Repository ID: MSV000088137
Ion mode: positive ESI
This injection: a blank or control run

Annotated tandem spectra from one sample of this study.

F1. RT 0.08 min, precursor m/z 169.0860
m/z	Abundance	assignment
109.0649	100	C7H9O+
81.0700	38	C6H9+
123.0806	27
111.0442	13	C6H7O2+
89.0597	12	C4H9O2+
110.0682	9
151.0966	7
70.0654	6
84.0445	5
169.0859	4	C9H13O3+ precursor
79.0544	4
111.0806	3
84.9598	3
95.0855	3
109.1012	3
125.0963	3
124.0840	3
151.0756	3
107.0856	3
128.0194	2
141.0661	2
141.1024	2
98.0601	2
127.0757	2
82.0734	2
123.1169	2
86.0601	2
The ion is C9H13O3+. Estimated probability 1.00.

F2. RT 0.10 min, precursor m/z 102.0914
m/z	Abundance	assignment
102.0914	100	C5H12NO+ precursor
57.0703	21	C4H9+
60.0448	16	C2H6NO+
74.0603	16	C3H8NO+
74.0966	11	C4H12N+
58.0656	7	C3H8N+
84.0808	5	C5H10N+
85.0285	5
55.0547	4	C4H7+
85.0648	4	C5H9O+
56.9652	4
56.0499	3	C3H6N+
84.0444	2
79.0180	2
57.0340	2	C3H5O+
84.9598	2
60.0560	2
59.0496	2	C3H7O+
72.0810	2	C4H10N+
58.0737	1
61.0401	1
86.0601	1	C4H8NO+
60.0812	1	C3H10N+
83.0492	1
88.0232	1
67.0546	1
70.0128	1
59.0608	1
The ion is C5H12NO+. Estimated probability 1.00.

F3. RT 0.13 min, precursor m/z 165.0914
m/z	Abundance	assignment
109.0649	100	C7H9O+
84.9598	98
89.0597	35
81.0700	33	C6H9+
123.0806	29
151.0966	17
111.0441	15	C6H7O2+
102.9703	13
87.0441	5	C4H7O2+
143.9970	5
107.0856	5	C8H11+
125.9865	5
120.9809	4
105.0336	4
126.0552	4
79.0544	4
70.0654	4
84.0445	4
121.1014	4
151.0756	3
128.0195	3
149.0962	3
133.0861	3
146.0301	2
141.0662	2
125.0598	2
121.0649	2
The ion is C10H13O2+. Estimated probability 0.99.
Candidates for C10H12O2 [M+H]+, with the chance of each: Benzyl propionate, CCC(=O)OCc1ccccc1, p=0.04; 4-(4-Hydroxyphenyl)butan-2-one, CC(=O)CCc1ccc(O)cc1, p=0.03; 1-phenylethyl acetate, CC(=O)OC(C)c1ccccc1, p=0.03; not listed, p=0.90

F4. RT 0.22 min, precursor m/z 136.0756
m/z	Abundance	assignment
91.0542	100	C7H7+
136.0760	69	C8H10NO+ precursor
79.0213	23
81.0700	10	C6H9+
110.0601	10	C6H8NO+
95.0855	9
118.0652	9	C8H8N+
92.0575	8
105.0336	7	C7H5O+
109.0761	6
73.0286	6
59.0496	5	C3H7O+
93.0699	5	C7H9+
109.1013	5
58.0291	4	C2H4NO+
120.0444	4	C7H6NO+
109.0648	4
107.0855	4
119.0493	4
105.0700	3
79.0543	3
94.0650	3
67.0545	3
121.0287	3
120.0810	2
96.0444	2
94.0287	2
128.9511	2
The ion is C8H10NO+. Estimated probability 1.00.

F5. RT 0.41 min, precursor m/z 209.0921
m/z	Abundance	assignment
181.0974	100	C9H13N2O2+
70.0654	87	C4H8N+
149.0599	73	C9H9O2+
209.0921	53	C10H13N2O3+ precursor
87.0441	38	C4H7O2+
105.0337	31	C7H5O+
84.0445	30	C4H6NO+
80.9480	21
59.0496	19	C3H7O+
109.0649	15	C7H9O+
107.0704	13
89.0598	11	C4H9O2+
182.1010	8
151.1118	8
131.0706	8	C6H11O3+
84.9598	8
133.1016	8
123.0805	7
121.1013	7	C9H13+
86.0965	7
83.0493	7	C5H7O+
183.1494	7
107.0856	6	C8H11+
73.0287	6	C3H5O2+
149.0961	5
111.0442	5	C6H7O2+
135.0807	5	C9H11O+
93.0699	5	C7H9+
The ion is C10H13N2O3+. Estimated probability 0.91.

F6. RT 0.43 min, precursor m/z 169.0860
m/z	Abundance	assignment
109.0649	100	C7H9O+
81.0700	36	C6H9+
123.0806	28
111.0442	15	C6H7O2+
89.0597	9	C4H9O2+
110.0682	7
151.0966	5
79.0544	4	C6H7+
169.0860	4	C9H13O3+ precursor
111.0805	3
84.9598	3
128.0194	3
84.0445	3
125.0963	3
107.0856	2
70.0654	2
95.0855	2
146.0299	2
151.0755	2
109.1013	2
82.0734	2
124.0839	2
The ion is C9H13O3+. Estimated probability 1.00.

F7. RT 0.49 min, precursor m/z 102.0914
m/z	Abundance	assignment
102.0914	100	C5H12NO+ precursor
57.0703	24	C4H9+
60.0448	21	C2H6NO+
74.0966	16	C4H12N+
74.0603	12	C3H8NO+
58.0656	9	C3H8N+
84.0809	7	C5H10N+
56.9653	6
85.0285	5
79.0180	5
85.0649	5	C5H9O+
55.0547	4	C4H7+
56.0499	3	C3H6N+
57.0339	3	C3H5O+
72.0810	3	C4H10N+
84.9598	3
84.0445	2
59.0496	2	C3H7O+
61.0400	2
70.0129	2
88.0232	1
58.0737	1
86.0601	1	C4H8NO+
67.0545	1	C5H7+
83.0492	1
60.0812	1
97.0075	1
The ion is C5H12NO+. Estimated probability 1.00.

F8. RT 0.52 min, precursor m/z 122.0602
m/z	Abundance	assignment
122.0602	100	C7H8NO+ precursor
79.0544	79	C6H7+
105.0336	75	C7H5O+
95.0492	67	C6H7O+
79.0180	28	C5H3O+
96.0444	16	C5H6NO+
105.0700	15
88.0232	11
61.0400	11
81.0700	9
95.0855	8
67.0546	8	C5H7+
70.0129	7
106.0369	5
80.0578	5
56.9653	4
94.0651	4	C6H8N+
68.0498	3
96.0808	3
93.0700	3
80.0497	3
100.0244	2
53.0391	2
59.0496	2
89.0598	2
77.0387	2
107.0702	2
C7H8NO+; most likely C7H7NO as [M+H]+. No structure assigned. Estimated probability 0.96.
Candidates for C7H7NO [M+H]+, with the chance of each: Benzamide, NC(=O)c1ccccc1, p=0.37; not listed, p=0.63

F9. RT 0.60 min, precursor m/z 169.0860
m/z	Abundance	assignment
109.0649	100	C7H9O+
81.0700	37	C6H9+
123.0806	28
111.0441	15	C6H7O2+
89.0597	9
110.0682	8
79.0544	6	C6H7+
151.0965	5
111.0804	4	C7H11O+
84.0445	4
128.0194	4
169.0863	3	C9H13O3+ precursor
70.0654	3
125.0962	3	C8H13O+
84.9597	3
82.0733	3
107.0857	3	C8H11+
124.0839	3
109.1013	2
151.0755	2	C9H11O2+
127.0755	2	C7H11O2+
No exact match. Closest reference: 4-hydroxy-3-methylbenzoic acid, Cc1cc(C(=O)O)ccc1O ([M+H]+ 153.0546), shifted by +16.0313 (+CH4). Formula C9H12O3, [M+H]+. The link is tentative.

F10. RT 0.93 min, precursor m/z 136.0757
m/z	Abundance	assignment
91.0542	100	C7H7+
136.0761	55	C8H10NO+ precursor
79.0214	14
81.0701	9	C6H9+
92.0576	8
95.0855	7
105.0336	7	C7H5O+
110.0600	7	C6H8NO+
118.0652	6	C8H8N+
109.0649	4	C7H9O+
58.0292	4	C2H4NO+
109.0761	4
128.9511	4
73.0287	3
59.0496	3
93.0699	3
121.0286	3
120.0446	3
95.0491	3
67.0546	2
105.0700	2
96.0444	2
The ion is C8H10NO+. Estimated probability 1.00.

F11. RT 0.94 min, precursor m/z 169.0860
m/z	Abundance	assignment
109.0649	100	C7H9O+
81.0700	35	C6H9+
123.0805	27
111.0441	14	C6H7O2+
89.0597	12	C4H9O2+
110.0682	8
151.0966	6
79.0544	5	C6H7+
128.0194	5
169.0863	4	C9H13O3+ precursor
111.0806	4
125.0963	4
84.0445	4
70.0654	3
107.0856	3
84.9598	3
146.0299	3
151.0755	3
127.0756	2
95.0856	2
123.1169	2
The ion is C9H13O3+. Estimated probability 1.00.

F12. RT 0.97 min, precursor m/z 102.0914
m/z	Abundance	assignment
102.0914	100	C5H12NO+ precursor
60.0448	24	C2H6NO+
57.0703	24	C4H9+
74.0966	21	C4H12N+
74.0602	13	C3H8NO+
58.0655	12	C3H8N+
56.9652	9
84.0809	7	C5H10N+
79.0180	7
85.0285	7
55.0547	5	C4H7+
85.0648	5	C5H9O+
60.0560	5
84.9598	4
72.0810	3	C4H10N+
84.0444	3
61.0400	3
57.0339	3	C3H5O+
56.0499	3	C3H6N+
88.0231	3
70.0129	2
59.0496	2	C3H7O+
97.0076	2
58.0737	2
86.0601	2	C4H8NO+
67.0546	1	C5H7+
60.0812	1	C3H10N+
75.1000	1
The ion is C5H12NO+. Estimated probability 1.00.
